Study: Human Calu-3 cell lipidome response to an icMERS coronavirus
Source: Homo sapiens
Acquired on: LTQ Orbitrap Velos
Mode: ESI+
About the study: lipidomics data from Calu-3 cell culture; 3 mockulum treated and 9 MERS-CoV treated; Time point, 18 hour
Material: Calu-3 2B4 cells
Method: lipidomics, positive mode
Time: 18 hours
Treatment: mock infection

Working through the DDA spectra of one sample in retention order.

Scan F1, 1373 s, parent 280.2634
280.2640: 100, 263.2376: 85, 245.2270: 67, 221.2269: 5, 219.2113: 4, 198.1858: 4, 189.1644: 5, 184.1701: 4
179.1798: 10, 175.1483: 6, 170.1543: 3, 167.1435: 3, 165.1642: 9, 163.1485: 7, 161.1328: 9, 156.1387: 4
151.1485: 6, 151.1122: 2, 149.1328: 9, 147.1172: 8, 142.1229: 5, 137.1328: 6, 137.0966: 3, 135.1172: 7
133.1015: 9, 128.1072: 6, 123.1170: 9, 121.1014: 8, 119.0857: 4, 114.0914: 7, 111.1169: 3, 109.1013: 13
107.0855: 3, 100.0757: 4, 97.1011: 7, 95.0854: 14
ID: Ion formula C18H34NO+; adduct and structure open. Likely class: Fatty Acyls. (p = 1.00).
Peak assignments: m/z 280.2640 C18H34NO+ precursor | m/z 263.2376 C18H31O+ (loss of NH3) | m/z 245.2270 C18H29+ (loss of H2O + NH3) | m/z 221.2269 C16H29+ (loss of C2H5NO) | m/z 219.2113 C16H27+ (loss of C2H7NO) | m/z 198.1858 C12H24NO+ (loss of C6H10) | m/z 184.1701 C11H22NO+ (loss of C7H12) | m/z 179.1798 C13H23+ (loss of C5H11NO) | m/z 165.1642 C12H21+ (loss of C6H13NO) | m/z 163.1485 C12H19+ (loss of C6H15NO) | m/z 156.1387 C9H18NO+ (loss of C9H16) | m/z 151.1485 C11H19+ (loss of C7H15NO) | m/z 149.1328 C11H17+ (loss of C7H17NO) | m/z 147.1172 C11H15+ (loss of C7H19NO) | m/z 142.1229 C8H16NO+ (loss of C10H18) | m/z 137.1328 C10H17+ (loss of C8H17NO) | m/z 135.1172 C10H15+ (loss of C8H19NO) | m/z 133.1015 C10H13+ (loss of C8H21NO) | m/z 128.1072 C7H14NO+ (loss of C11H20) | m/z 123.1170 C9H15+ (loss of C9H19NO) | m/z 121.1014 C9H13+ (loss of C9H21NO) | m/z 119.0857 C9H11+ (loss of C9H23NO) | m/z 114.0914 C6H12NO+ (loss of C12H22) | m/z 111.1169 C8H15+ (loss of C10H19NO) | m/z 109.1013 C8H13+ (loss of C10H21NO) | m/z 107.0855 C8H11+ (loss of C10H23NO) | m/z 100.0757 C5H10NO+ (loss of C13H24) | m/z 97.1011 C7H13+ (loss of C11H21NO) | m/z 95.0854 C7H11+ (loss of C11H23NO)

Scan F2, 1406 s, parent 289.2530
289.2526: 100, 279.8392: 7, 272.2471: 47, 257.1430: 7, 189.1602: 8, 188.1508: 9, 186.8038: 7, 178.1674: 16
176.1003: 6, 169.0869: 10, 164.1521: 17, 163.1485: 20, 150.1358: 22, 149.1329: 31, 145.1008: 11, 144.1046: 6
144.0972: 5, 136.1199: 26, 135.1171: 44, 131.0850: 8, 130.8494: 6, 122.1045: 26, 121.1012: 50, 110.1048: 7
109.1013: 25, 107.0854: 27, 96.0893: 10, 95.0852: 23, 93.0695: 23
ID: Ion formula C20H33O+; adduct and structure open. (p = 0.93).
Peak assignments: m/z 289.2526 C20H33O+ precursor | m/z 163.1485 C12H19+ (loss of C8H14O) | m/z 149.1329 C11H17+ (loss of C9H16O) | m/z 145.1008 C11H13+ (loss of C9H20O) | m/z 135.1171 C10H15+ (loss of C10H18O) | m/z 131.0850 C10H11+ (loss of C10H22O) | m/z 121.1012 C9H13+ (loss of C11H20O) | m/z 109.1013 C8H13+ (loss of C12H20O) | m/z 107.0854 C8H11+ (loss of C12H22O) | m/z 95.0852 C7H11+ (loss of C13H22O) | m/z 93.0695 C7H9+ (loss of C13H24O)

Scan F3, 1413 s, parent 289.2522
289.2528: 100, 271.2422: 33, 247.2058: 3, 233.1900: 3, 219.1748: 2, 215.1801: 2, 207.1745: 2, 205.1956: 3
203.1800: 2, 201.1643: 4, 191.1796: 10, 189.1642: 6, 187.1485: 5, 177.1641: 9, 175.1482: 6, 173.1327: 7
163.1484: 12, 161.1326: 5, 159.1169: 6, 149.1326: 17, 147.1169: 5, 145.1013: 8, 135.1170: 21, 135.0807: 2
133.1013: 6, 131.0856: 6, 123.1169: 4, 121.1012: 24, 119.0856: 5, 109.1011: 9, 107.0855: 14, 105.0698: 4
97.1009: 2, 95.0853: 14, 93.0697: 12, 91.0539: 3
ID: C20H33O+; most likely C20H32O as [M+H]+. No structure assigned. (p = 0.80).
Peak assignments: m/z 289.2528 C20H33O+ precursor | m/z 271.2422 C20H31+ (loss of H2O) | m/z 247.2058 C17H27O+ (loss of C3H6) | m/z 233.1900 C16H25O+ (loss of C4H8) | m/z 219.1748 C15H23O+ (loss of C5H10) | m/z 215.1801 C16H23+ (loss of C4H10O) | m/z 207.1745 C14H23O+ (loss of C6H10) | m/z 205.1956 C15H25+ (loss of C5H8O) | m/z 203.1800 C15H23+ (loss of C5H10O) | m/z 201.1643 C15H21+ (loss of C5H12O) | m/z 191.1796 C14H23+ (loss of C6H10O) | m/z 189.1642 C14H21+ (loss of C6H12O) | m/z 187.1485 C14H19+ (loss of C6H14O) | m/z 177.1641 C13H21+ (loss of C7H12O) | m/z 175.1482 C13H19+ (loss of C7H14O) | m/z 173.1327 C13H17+ (loss of C7H16O) | m/z 163.1484 C12H19+ (loss of C8H14O) | m/z 161.1326 C12H17+ (loss of C8H16O) | m/z 159.1169 C12H15+ (loss of C8H18O) | m/z 149.1326 C11H17+ (loss of C9H16O) | m/z 147.1169 C11H15+ (loss of C9H18O) | m/z 145.1013 C11H13+ (loss of C9H20O) | m/z 135.1170 C10H15+ (loss of C10H18O) | m/z 135.0807 C9H11O+ (loss of C11H22) | m/z 133.1013 C10H13+ (loss of C10H20O) | m/z 131.0856 C10H11+ (loss of C10H22O) | m/z 123.1169 C9H15+ (loss of C11H18O) | m/z 121.1012 C9H13+ (loss of C11H20O) | m/z 119.0856 C9H11+ (loss of C11H22O) | m/z 109.1011 C8H13+ (loss of C12H20O) | m/z 107.0855 C8H11+ (loss of C12H22O) | m/z 105.0698 C8H9+ (loss of C12H24O) | m/z 97.1009 C7H13+ (loss of C13H20O) | m/z 95.0853 C7H11+ (loss of C13H22O) | m/z 93.0697 C7H9+ (loss of C13H24O) | m/z 91.0539 C7H7+ (loss of C13H26O)

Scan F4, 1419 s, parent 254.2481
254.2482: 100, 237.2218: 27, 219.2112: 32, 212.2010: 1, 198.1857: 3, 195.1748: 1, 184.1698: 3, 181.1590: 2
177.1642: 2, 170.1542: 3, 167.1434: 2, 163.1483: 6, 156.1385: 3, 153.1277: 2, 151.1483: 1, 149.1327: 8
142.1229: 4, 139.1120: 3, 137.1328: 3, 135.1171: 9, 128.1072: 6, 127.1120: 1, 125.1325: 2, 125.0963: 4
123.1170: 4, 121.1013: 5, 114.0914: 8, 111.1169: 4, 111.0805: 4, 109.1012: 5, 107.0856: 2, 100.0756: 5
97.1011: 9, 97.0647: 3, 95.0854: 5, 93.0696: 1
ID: C16H32NO+; most likely C16H31NO as [M+H]+. No structure assigned. Likely class: Fatty Acyls. (p = 0.91).
Peak assignments: m/z 254.2482 C16H32NO+ precursor | m/z 237.2218 C16H29O+ (loss of NH3) | m/z 219.2112 C16H27+ (loss of H2O + NH3) | m/z 198.1857 C12H24NO+ (loss of C4H8) | m/z 184.1698 C11H22NO+ (loss of C5H10) | m/z 181.1590 C12H21O+ (loss of C4H11N) | m/z 177.1642 C13H21+ (loss of C3H11NO) | m/z 170.1542 C10H20NO+ (loss of C6H12) | m/z 167.1434 C11H19O+ (loss of C5H13N) | m/z 156.1385 C9H18NO+ (loss of C7H14) | m/z 153.1277 C10H17O+ (loss of C6H15N) | m/z 142.1229 C8H16NO+ (loss of C8H16) | m/z 139.1120 C9H15O+ (loss of C7H17N) | m/z 137.1328 C10H17+ (loss of C6H15NO) | m/z 135.1171 C10H15+ (loss of C6H17NO) | m/z 128.1072 C7H14NO+ (loss of C9H18) | m/z 125.1325 C9H17+ (loss of C7H15NO) | m/z 125.0963 C8H13O+ (loss of C8H19N) | m/z 123.1170 C9H15+ (loss of C7H17NO) | m/z 121.1013 C9H13+ (loss of C7H19NO) | m/z 114.0914 C6H12NO+ (loss of C10H20) | m/z 111.1169 C8H15+ (loss of C8H17NO) | m/z 111.0805 C7H11O+ (loss of C9H21N) | m/z 109.1012 C8H13+ (loss of C8H19NO) | m/z 107.0856 C8H11+ (loss of C8H21NO) | m/z 100.0756 C5H10NO+ (loss of C11H22) | m/z 97.1011 C7H13+ (loss of C9H19NO) | m/z 97.0647 C6H9O+ (loss of C10H23N) | m/z 95.0854 C7H11+ (loss of C9H21NO)

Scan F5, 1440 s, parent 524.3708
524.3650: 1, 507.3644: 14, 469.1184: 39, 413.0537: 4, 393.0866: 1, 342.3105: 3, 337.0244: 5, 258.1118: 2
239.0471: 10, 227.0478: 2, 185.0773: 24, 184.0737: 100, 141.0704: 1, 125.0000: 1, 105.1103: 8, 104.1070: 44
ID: [M+H]+ of LPC 18:0, C26H54NO7P (rule-based lipid annotation). The spectrum gives chain length, not branching or attachment site.
Peak assignments: m/z 184.0737 C5H15NO4P+ | m/z 104.1070 C5H14NO+

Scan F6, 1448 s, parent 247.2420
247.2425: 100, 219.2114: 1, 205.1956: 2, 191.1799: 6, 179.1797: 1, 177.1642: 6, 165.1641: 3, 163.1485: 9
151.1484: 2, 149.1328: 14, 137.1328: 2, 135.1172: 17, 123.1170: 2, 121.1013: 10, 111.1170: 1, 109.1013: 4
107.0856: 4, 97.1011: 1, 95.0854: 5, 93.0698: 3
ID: Ion formula C18H31+; adduct and structure open. (p = 1.00).
Peak assignments: m/z 247.2425 C18H31+ precursor | m/z 205.1956 C15H25+ (loss of C3H6) | m/z 191.1799 C14H23+ (loss of C4H8) | m/z 179.1797 C13H23+ (loss of C5H8) | m/z 177.1642 C13H21+ (loss of C5H10) | m/z 165.1641 C12H21+ (loss of C6H10) | m/z 163.1485 C12H19+ (loss of C6H12) | m/z 151.1484 C11H19+ (loss of C7H12) | m/z 149.1328 C11H17+ (loss of C7H14) | m/z 137.1328 C10H17+ (loss of C8H14) | m/z 135.1172 C10H15+ (loss of C8H16) | m/z 123.1170 C9H15+ (loss of C9H16) | m/z 121.1013 C9H13+ (loss of C9H18) | m/z 109.1013 C8H13+ (loss of C10H18) | m/z 107.0856 C8H11+ (loss of C10H20) | m/z 97.1011 C7H13+ (loss of C11H18) | m/z 95.0854 C7H11+ (loss of C11H20) | m/z 93.0698 C7H9+ (loss of C11H22)

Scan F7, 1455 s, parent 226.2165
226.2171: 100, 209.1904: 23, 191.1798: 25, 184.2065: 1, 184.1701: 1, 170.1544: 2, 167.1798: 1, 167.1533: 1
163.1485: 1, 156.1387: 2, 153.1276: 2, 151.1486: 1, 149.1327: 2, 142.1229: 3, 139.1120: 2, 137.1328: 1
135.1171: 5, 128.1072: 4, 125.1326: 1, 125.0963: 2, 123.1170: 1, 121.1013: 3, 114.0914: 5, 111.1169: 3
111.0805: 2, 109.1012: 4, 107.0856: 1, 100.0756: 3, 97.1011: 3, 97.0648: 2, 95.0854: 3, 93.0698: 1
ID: Ion formula C14H28NO+; adduct and structure open. (p = 0.92).
Peak assignments: m/z 226.2171 C14H28NO+ precursor | m/z 209.1904 C14H25O+ (loss of NH3) | m/z 191.1798 C14H23+ (loss of H2O + NH3) | m/z 170.1544 C10H20NO+ (loss of C4H8) | m/z 167.1798 C12H23+ (loss of C2H5NO) | m/z 156.1387 C9H18NO+ (loss of C5H10) | m/z 153.1276 C10H17O+ (loss of C4H11N) | m/z 149.1327 C11H17+ (loss of C3H11NO) | m/z 142.1229 C8H16NO+ (loss of C6H12) | m/z 139.1120 C9H15O+ (loss of C5H13N) | m/z 128.1072 C7H14NO+ (loss of C7H14) | m/z 125.1326 C9H17+ (loss of C5H11NO) | m/z 125.0963 C8H13O+ (loss of C6H15N) | m/z 123.1170 C9H15+ (loss of C5H13NO) | m/z 121.1013 C9H13+ (loss of C5H15NO) | m/z 114.0914 C6H12NO+ (loss of C8H16) | m/z 111.1169 C8H15+ (loss of C6H13NO) | m/z 111.0805 C7H11O+ (loss of C7H17N) | m/z 109.1012 C8H13+ (loss of C6H15NO) | m/z 107.0856 C8H11+ (loss of C6H17NO) | m/z 100.0756 C5H10NO+ (loss of C9H18) | m/z 97.1011 C7H13+ (loss of C7H15NO) | m/z 97.0648 C6H9O+ (loss of C8H19N) | m/z 95.0854 C7H11+ (loss of C7H17NO)

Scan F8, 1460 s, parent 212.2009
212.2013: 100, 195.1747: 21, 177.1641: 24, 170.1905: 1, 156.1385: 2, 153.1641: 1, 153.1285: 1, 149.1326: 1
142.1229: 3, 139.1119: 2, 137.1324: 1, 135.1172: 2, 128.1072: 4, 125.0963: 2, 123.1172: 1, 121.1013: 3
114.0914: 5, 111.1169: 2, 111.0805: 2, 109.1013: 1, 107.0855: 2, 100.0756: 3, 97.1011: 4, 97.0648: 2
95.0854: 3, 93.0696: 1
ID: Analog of delta-Tridecalactone (CCCCCCCCC1CCCC(=O)O1); mass difference -0.9840, +HN -O. That gives C13H25NO ([M+H]+). Reads as O replaced by NH (such as acid to amide). The link is tentative.
Peak assignments: m/z 212.2013 C13H26NO+ precursor | m/z 195.1747 C13H23O+ (loss of NH3) | m/z 177.1641 C13H21+ (loss of H2O + NH3) | m/z 156.1385 C9H18NO+ (loss of C4H8) | m/z 153.1285 C10H17O+ (loss of C3H9N) | m/z 149.1326 C11H17+ (loss of C2H9NO) | m/z 142.1229 C8H16NO+ (loss of C5H10) | m/z 139.1119 C9H15O+ (loss of C4H11N) | m/z 137.1324 C10H17+ (loss of C3H9NO) | m/z 135.1172 C10H15+ (loss of C3H11NO) | m/z 128.1072 C7H14NO+ (loss of C6H12) | m/z 125.0963 C8H13O+ (loss of C5H13N) | m/z 123.1172 C9H15+ (loss of C4H11NO) | m/z 114.0914 C6H12NO+ (loss of C7H14) | m/z 111.1169 C8H15+ (loss of C5H11NO) | m/z 109.1013 C8H13+ (loss of C5H13NO) | m/z 107.0855 C8H11+ (loss of C5H15NO) | m/z 100.0756 C5H10NO+ (loss of C8H16) | m/z 97.1011 C7H13+ (loss of C6H13NO) | m/z 95.0854 C7H11+ (loss of C6H15NO)

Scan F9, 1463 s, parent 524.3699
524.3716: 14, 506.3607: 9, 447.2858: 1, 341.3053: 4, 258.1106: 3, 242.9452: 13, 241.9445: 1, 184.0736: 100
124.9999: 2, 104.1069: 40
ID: Fragments are those of a lysophosphatidylcholine. Mass fits LPC 18:0, C26H54NO7P, as [M+H]+. The spectrum gives chain length, not branching or attachment site.
Peak assignments: m/z 524.3716 C26H55NO7P+ precursor | m/z 506.3607 C26H53NO6P+ (loss of H2O) | m/z 184.0736 C5H15NO4P+ | m/z 104.1069 C5H14NO+

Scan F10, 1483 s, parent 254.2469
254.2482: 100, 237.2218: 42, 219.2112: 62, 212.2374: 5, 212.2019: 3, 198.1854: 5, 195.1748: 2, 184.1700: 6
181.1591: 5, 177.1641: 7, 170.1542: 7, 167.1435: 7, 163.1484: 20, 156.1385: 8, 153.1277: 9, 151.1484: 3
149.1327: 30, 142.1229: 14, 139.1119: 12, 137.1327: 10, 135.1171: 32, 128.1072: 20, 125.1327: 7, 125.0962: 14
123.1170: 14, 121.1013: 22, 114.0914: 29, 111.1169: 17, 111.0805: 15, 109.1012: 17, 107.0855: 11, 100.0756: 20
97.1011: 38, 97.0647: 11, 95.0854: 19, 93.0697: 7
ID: C16H32NO+; most likely C16H31NO as [M+H]+. No structure assigned. (p = 0.91).
Peak assignments: m/z 254.2482 C16H32NO+ precursor | m/z 237.2218 C16H29O+ (loss of NH3) | m/z 219.2112 C16H27+ (loss of H2O + NH3) | m/z 212.2374 C14H30N+ (loss of C2H2O) | m/z 212.2019 C13H26NO+ (loss of C3H6) | m/z 198.1854 C12H24NO+ (loss of C4H8) | m/z 184.1700 C11H22NO+ (loss of C5H10) | m/z 181.1591 C12H21O+ (loss of C4H11N) | m/z 177.1641 C13H21+ (loss of C3H11NO) | m/z 170.1542 C10H20NO+ (loss of C6H12) | m/z 167.1435 C11H19O+ (loss of C5H13N) | m/z 156.1385 C9H18NO+ (loss of C7H14) | m/z 153.1277 C10H17O+ (loss of C6H15N) | m/z 151.1484 C11H19+ (loss of C5H13NO) | m/z 142.1229 C8H16NO+ (loss of C8H16) | m/z 139.1119 C9H15O+ (loss of C7H17N) | m/z 137.1327 C10H17+ (loss of C6H15NO) | m/z 135.1171 C10H15+ (loss of C6H17NO) | m/z 128.1072 C7H14NO+ (loss of C9H18) | m/z 125.1327 C9H17+ (loss of C7H15NO) | m/z 125.0962 C8H13O+ (loss of C8H19N) | m/z 123.1170 C9H15+ (loss of C7H17NO) | m/z 121.1013 C9H13+ (loss of C7H19NO) | m/z 114.0914 C6H12NO+ (loss of C10H20) | m/z 111.1169 C8H15+ (loss of C8H17NO) | m/z 111.0805 C7H11O+ (loss of C9H21N) | m/z 109.1012 C8H13+ (loss of C8H19NO) | m/z 107.0855 C8H11+ (loss of C8H21NO) | m/z 100.0756 C5H10NO+ (loss of C11H22) | m/z 97.1011 C7H13+ (loss of C9H19NO) | m/z 97.0647 C6H9O+ (loss of C10H23N) | m/z 95.0854 C7H11+ (loss of C9H21NO) | m/z 93.0697 C7H9+ (loss of C9H23NO)

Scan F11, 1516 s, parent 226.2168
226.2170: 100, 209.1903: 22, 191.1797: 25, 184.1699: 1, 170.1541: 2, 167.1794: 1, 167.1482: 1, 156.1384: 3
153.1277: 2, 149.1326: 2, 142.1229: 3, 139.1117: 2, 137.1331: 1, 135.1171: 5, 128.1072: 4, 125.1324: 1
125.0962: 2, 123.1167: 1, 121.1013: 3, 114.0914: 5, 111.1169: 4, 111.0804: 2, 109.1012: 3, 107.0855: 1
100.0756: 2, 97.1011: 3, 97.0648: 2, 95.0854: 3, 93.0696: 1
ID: Ion formula C14H28NO+; adduct and structure open. (p = 0.92).
Peak assignments: m/z 226.2170 C14H28NO+ precursor | m/z 209.1903 C14H25O+ (loss of NH3) | m/z 191.1797 C14H23+ (loss of H2O + NH3) | m/z 170.1541 C10H20NO+ (loss of C4H8) | m/z 156.1384 C9H18NO+ (loss of C5H10) | m/z 153.1277 C10H17O+ (loss of C4H11N) | m/z 149.1326 C11H17+ (loss of C3H11NO) | m/z 142.1229 C8H16NO+ (loss of C6H12) | m/z 139.1117 C9H15O+ (loss of C5H13N) | m/z 128.1072 C7H14NO+ (loss of C7H14) | m/z 125.1324 C9H17+ (loss of C5H11NO) | m/z 125.0962 C8H13O+ (loss of C6H15N) | m/z 121.1013 C9H13+ (loss of C5H15NO) | m/z 114.0914 C6H12NO+ (loss of C8H16) | m/z 111.1169 C8H15+ (loss of C6H13NO) | m/z 111.0804 C7H11O+ (loss of C7H17N) | m/z 109.1012 C8H13+ (loss of C6H15NO) | m/z 100.0756 C5H10NO+ (loss of C9H18) | m/z 97.1011 C7H13+ (loss of C7H15NO) | m/z 97.0648 C6H9O+ (loss of C8H19N) | m/z 95.0854 C7H11+ (loss of C7H17NO)

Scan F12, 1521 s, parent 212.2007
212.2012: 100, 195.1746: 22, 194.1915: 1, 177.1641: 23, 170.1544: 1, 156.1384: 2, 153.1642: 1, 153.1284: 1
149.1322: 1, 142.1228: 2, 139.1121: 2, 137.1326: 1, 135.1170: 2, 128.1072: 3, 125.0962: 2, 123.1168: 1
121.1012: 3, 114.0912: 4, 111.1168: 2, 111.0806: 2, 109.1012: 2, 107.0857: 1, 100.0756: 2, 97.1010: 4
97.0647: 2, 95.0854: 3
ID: Level 3: related to the [M+H]+ ion of delta-Tridecalactone, CCCCCCCCC1CCCC(=O)O1, with +HN -O (-0.9840 Da). That gives C13H25NO ([M+H]+). Likely change: O replaced by NH (such as acid to amide). The scaffold is a hypothesis.
Peak assignments: m/z 212.2012 C13H26NO+ precursor | m/z 195.1746 C13H23O+ (loss of NH3) | m/z 194.1915 C13H24N+ (loss of H2O) | m/z 177.1641 C13H21+ (loss of H2O + NH3) | m/z 170.1544 C10H20NO+ (loss of C3H6) | m/z 156.1384 C9H18NO+ (loss of C4H8) | m/z 153.1284 C10H17O+ (loss of C3H9N) | m/z 149.1322 C11H17+ (loss of C2H9NO) | m/z 142.1228 C8H16NO+ (loss of C5H10) | m/z 139.1121 C9H15O+ (loss of C4H11N) | m/z 137.1326 C10H17+ (loss of C3H9NO) | m/z 135.1170 C10H15+ (loss of C3H11NO) | m/z 128.1072 C7H14NO+ (loss of C6H12) | m/z 125.0962 C8H13O+ (loss of C5H13N) | m/z 123.1168 C9H15+ (loss of C4H11NO) | m/z 114.0912 C6H12NO+ (loss of C7H14) | m/z 111.1168 C8H15+ (loss of C5H11NO) | m/z 109.1012 C8H13+ (loss of C5H13NO) | m/z 107.0857 C8H11+ (loss of C5H15NO) | m/z 100.0756 C5H10NO+ (loss of C8H16) | m/z 97.1010 C7H13+ (loss of C6H13NO) | m/z 95.0854 C7H11+ (loss of C6H15NO)

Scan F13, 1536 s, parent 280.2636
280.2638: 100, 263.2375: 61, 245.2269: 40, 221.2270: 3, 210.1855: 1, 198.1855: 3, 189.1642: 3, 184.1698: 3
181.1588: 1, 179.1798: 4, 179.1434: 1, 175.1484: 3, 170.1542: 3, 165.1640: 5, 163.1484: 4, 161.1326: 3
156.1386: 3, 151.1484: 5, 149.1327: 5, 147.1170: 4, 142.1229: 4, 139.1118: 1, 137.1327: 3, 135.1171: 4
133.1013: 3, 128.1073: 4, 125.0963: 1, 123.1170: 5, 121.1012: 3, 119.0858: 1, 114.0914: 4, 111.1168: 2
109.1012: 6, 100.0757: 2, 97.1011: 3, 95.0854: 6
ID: Ion formula C18H34NO+; adduct and structure open. (p = 1.00).
Peak assignments: m/z 280.2638 C18H34NO+ precursor | m/z 263.2375 C18H31O+ (loss of NH3) | m/z 245.2269 C18H29+ (loss of H2O + NH3) | m/z 221.2270 C16H29+ (loss of C2H5NO) | m/z 198.1855 C12H24NO+ (loss of C6H10) | m/z 184.1698 C11H22NO+ (loss of C7H12) | m/z 179.1798 C13H23+ (loss of C5H11NO) | m/z 170.1542 C10H20NO+ (loss of C8H14) | m/z 165.1640 C12H21+ (loss of C6H13NO) | m/z 163.1484 C12H19+ (loss of C6H15NO) | m/z 156.1386 C9H18NO+ (loss of C9H16) | m/z 151.1484 C11H19+ (loss of C7H15NO) | m/z 149.1327 C11H17+ (loss of C7H17NO) | m/z 147.1170 C11H15+ (loss of C7H19NO) | m/z 142.1229 C8H16NO+ (loss of C10H18) | m/z 137.1327 C10H17+ (loss of C8H17NO) | m/z 135.1171 C10H15+ (loss of C8H19NO) | m/z 133.1013 C10H13+ (loss of C8H21NO) | m/z 128.1073 C7H14NO+ (loss of C11H20) | m/z 123.1170 C9H15+ (loss of C9H19NO) | m/z 121.1012 C9H13+ (loss of C9H21NO) | m/z 114.0914 C6H12NO+ (loss of C12H22) | m/z 109.1012 C8H13+ (loss of C10H21NO) | m/z 97.1011 C7H13+ (loss of C11H21NO) | m/z 95.0854 C7H11+ (loss of C11H23NO)

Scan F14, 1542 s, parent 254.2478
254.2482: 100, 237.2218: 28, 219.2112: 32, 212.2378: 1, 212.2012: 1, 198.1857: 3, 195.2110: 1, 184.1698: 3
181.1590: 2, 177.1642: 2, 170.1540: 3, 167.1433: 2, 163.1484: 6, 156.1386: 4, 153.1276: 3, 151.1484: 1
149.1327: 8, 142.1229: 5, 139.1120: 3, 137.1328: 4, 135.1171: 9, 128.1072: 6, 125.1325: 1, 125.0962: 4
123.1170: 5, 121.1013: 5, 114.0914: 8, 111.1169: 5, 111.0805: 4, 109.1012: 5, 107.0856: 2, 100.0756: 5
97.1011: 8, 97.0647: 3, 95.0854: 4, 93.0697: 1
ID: C16H32NO+; most likely C16H31NO as [M+H]+. No structure assigned. (p = 0.91).
Peak assignments: m/z 254.2482 C16H32NO+ precursor | m/z 237.2218 C16H29O+ (loss of NH3) | m/z 219.2112 C16H27+ (loss of H2O + NH3) | m/z 198.1857 C12H24NO+ (loss of C4H8) | m/z 184.1698 C11H22NO+ (loss of C5H10) | m/z 181.1590 C12H21O+ (loss of C4H11N) | m/z 177.1642 C13H21+ (loss of C3H11NO) | m/z 170.1540 C10H20NO+ (loss of C6H12) | m/z 167.1433 C11H19O+ (loss of C5H13N) | m/z 156.1386 C9H18NO+ (loss of C7H14) | m/z 153.1276 C10H17O+ (loss of C6H15N) | m/z 142.1229 C8H16NO+ (loss of C8H16) | m/z 139.1120 C9H15O+ (loss of C7H17N) | m/z 137.1328 C10H17+ (loss of C6H15NO) | m/z 135.1171 C10H15+ (loss of C6H17NO) | m/z 128.1072 C7H14NO+ (loss of C9H18) | m/z 125.1325 C9H17+ (loss of C7H15NO) | m/z 125.0962 C8H13O+ (loss of C8H19N) | m/z 123.1170 C9H15+ (loss of C7H17NO) | m/z 121.1013 C9H13+ (loss of C7H19NO) | m/z 114.0914 C6H12NO+ (loss of C10H20) | m/z 111.1169 C8H15+ (loss of C8H17NO) | m/z 111.0805 C7H11O+ (loss of C9H21N) | m/z 109.1012 C8H13+ (loss of C8H19NO) | m/z 107.0856 C8H11+ (loss of C8H21NO) | m/z 100.0756 C5H10NO+ (loss of C11H22) | m/z 97.1011 C7H13+ (loss of C9H19NO) | m/z 97.0647 C6H9O+ (loss of C10H23N) | m/z 95.0854 C7H11+ (loss of C9H21NO)

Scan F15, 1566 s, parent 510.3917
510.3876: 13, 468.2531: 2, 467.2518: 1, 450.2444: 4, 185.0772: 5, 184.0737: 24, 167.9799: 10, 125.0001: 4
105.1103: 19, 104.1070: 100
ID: C26H56NO6P, seen as [M+H]+: LPC O-18:0. The spectrum gives chain length, not branching or attachment site.
Peak assignments: m/z 510.3876 C26H57NO6P+ precursor | m/z 184.0737 C5H15NO4P+ | m/z 125.0001 C2H6O4P+ | m/z 104.1070 C5H14NO+

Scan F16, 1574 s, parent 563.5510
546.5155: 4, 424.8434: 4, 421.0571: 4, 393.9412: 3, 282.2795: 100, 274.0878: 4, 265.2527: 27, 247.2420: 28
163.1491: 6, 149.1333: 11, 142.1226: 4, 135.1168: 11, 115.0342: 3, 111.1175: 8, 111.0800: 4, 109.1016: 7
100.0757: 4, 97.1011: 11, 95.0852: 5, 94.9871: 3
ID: Ion formula C36H71N2O2+; adduct and structure open. (p = 1.00).
Peak assignments: m/z 282.2795 C18H36NO+ | m/z 265.2527 C18H33O+ | m/z 247.2420 C18H31+ | m/z 163.1491 C12H19+ | m/z 149.1333 C11H17+ | m/z 142.1226 C8H16NO+ | m/z 135.1168 C10H15+ | m/z 111.1175 C8H15+ | m/z 111.0800 C7H11O+ | m/z 109.1016 C8H13+ | m/z 97.1011 C7H13+ | m/z 95.0852 C7H11+

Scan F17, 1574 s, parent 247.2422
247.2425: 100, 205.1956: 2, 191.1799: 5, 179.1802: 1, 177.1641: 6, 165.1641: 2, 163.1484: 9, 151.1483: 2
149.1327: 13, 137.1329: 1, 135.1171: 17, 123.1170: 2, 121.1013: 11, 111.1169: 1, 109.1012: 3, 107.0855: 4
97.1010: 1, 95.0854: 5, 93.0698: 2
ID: Ion formula C18H31+; adduct and structure open. Possibly formed in the source. (p = 1.00).
Peak assignments: m/z 247.2425 C18H31+ precursor | m/z 205.1956 C15H25+ (loss of C3H6) | m/z 191.1799 C14H23+ (loss of C4H8) | m/z 179.1802 C13H23+ (loss of C5H8) | m/z 177.1641 C13H21+ (loss of C5H10) | m/z 165.1641 C12H21+ (loss of C6H10) | m/z 163.1484 C12H19+ (loss of C6H12) | m/z 151.1483 C11H19+ (loss of C7H12) | m/z 149.1327 C11H17+ (loss of C7H14) | m/z 137.1329 C10H17+ (loss of C8H14) | m/z 135.1171 C10H15+ (loss of C8H16) | m/z 123.1170 C9H15+ (loss of C9H16) | m/z 121.1013 C9H13+ (loss of C9H18) | m/z 109.1012 C8H13+ (loss of C10H18) | m/z 107.0855 C8H11+ (loss of C10H20) | m/z 97.1010 C7H13+ (loss of C11H18) | m/z 95.0854 C7H11+ (loss of C11H20) | m/z 93.0698 C7H9+ (loss of C11H22)

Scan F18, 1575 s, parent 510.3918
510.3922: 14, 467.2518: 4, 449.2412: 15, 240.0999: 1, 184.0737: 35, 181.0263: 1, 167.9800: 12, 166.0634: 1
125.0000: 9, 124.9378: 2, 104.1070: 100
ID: [M+H]+ of LPC O-18:0, C26H56NO6P; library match, given at the level the spectrum supports. Branching and the place of the chain on the backbone are not determined.
Peak assignments: m/z 510.3922 C26H57NO6P+ precursor | m/z 240.0999 C8H19NO5P+ | m/z 184.0737 C5H15NO4P+ | m/z 181.0263 C5H10O5P+ | m/z 125.0000 C2H6O4P+ | m/z 104.1070 C5H14NO+
